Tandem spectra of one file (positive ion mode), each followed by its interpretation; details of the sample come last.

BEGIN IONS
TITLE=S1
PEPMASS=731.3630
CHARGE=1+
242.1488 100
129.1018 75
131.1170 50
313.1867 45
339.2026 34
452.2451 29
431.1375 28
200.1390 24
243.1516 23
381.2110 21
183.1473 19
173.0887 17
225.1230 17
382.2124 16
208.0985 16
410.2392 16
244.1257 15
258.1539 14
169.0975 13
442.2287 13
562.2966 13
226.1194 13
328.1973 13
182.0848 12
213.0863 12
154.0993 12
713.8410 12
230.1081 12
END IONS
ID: Best formula C39H45F3N8O3 as [M+H]+; not identified further. RT 3.8 min.
Peak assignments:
- 131.1170: C6H15N2O+
- 200.1390: C9H18N3O2+
- 208.0985: C9H11FN5+
- 225.1230: C11H17N2O3+
- 226.1194: C8H13FN7+
- 242.1488: C11H20N3O3+
- 328.1973: C17H25F3N3+

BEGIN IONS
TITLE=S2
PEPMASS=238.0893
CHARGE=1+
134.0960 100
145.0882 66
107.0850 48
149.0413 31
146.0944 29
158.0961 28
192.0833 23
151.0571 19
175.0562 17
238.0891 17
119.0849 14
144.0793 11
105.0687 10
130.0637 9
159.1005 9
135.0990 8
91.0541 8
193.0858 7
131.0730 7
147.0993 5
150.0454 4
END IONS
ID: C12H16NO2S+; most likely C12H15NO2S as [M+H]+. No structure assigned. Likely class: Carboxylic acids and derivatives. RT 4.1 min.
Candidates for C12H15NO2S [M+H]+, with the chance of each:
- 2-(3,4-dimethylphenyl)-1,3-thiazolidine-4-carboxylic acid, Cc1ccc(C2NC(C(=O)O)CS2)cc1C (16%)
- 2-(3,5-dimethylphenyl)-1,3-thiazolidine-4-carboxylic acid, Cc1cc(C)cc(C2NC(C(=O)O)CS2)c1 (16%)
- none of these (68%)
Peak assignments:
- 91.0541: C7H7+ (loss of C5H9NO2S)
- 105.0687: C8H9+ (loss of C4H7NO2S)
- 107.0850: C8H11+ (loss of C4H5NO2S)
- 119.0849: C9H11+ (loss of C3H5NO2S)
- 130.0637: C9H8N+ (loss of C3H8O2S)
- 134.0960: C9H12N+ (loss of C3H4O2S)
- 145.0882: C10H11N+•
- 149.0413: C9H9S+ (loss of C3H7NO2)
- 151.0571: C9H11S+ (loss of C3H5NO2)
- 158.0961: C11H12N+ (loss of CH4O2S)
- 175.0562: C11H11S+ (loss of CH5NO2)
- 192.0833: C11H14NS+ (loss of CH2O2)
- 238.0891: C12H16NO2S+ precursor

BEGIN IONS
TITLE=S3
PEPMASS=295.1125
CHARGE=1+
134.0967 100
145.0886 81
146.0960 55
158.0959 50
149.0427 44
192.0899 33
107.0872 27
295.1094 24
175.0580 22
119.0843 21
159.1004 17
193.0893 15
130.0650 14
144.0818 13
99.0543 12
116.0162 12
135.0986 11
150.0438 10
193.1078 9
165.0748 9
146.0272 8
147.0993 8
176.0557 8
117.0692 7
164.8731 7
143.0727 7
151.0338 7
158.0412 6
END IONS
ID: C14H19N2O3S+; most likely C14H18N2O3S as [M+H]+. No structure assigned. RT 5.1 min.
Peak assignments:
- 99.0543: C4H7N2O+ (loss of C10H12O2S)
- 116.0162: C4H6NOS+ (loss of C10H13NO2)
- 117.0692: C9H9+ (loss of C5H10N2O3S)
- 119.0843: C9H11+ (loss of C5H8N2O3S)
- 130.0650: C9H8N+ (loss of C5H11NO3S)
- 134.0967: C9H12N+ (loss of C5H7NO3S)
- 145.0886: C10H11N+•
- 146.0272: C5H8NO2S+ (loss of C9H11NO)
- 146.0960: C10H12N+ (loss of C4H7NO3S)
- 158.0959: C11H12N+ (loss of C3H7NO3S)
- 175.0580: C11H11S+ (loss of C3H8N2O3)
- 192.0899: C10H12N2O2+•
- 295.1094: C14H19N2O3S+ precursor

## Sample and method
Species: Homo sapiens
Acquired on: maXis
Material: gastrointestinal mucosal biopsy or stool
Method: aqueous extract, maXis
Dataset: Human dataset
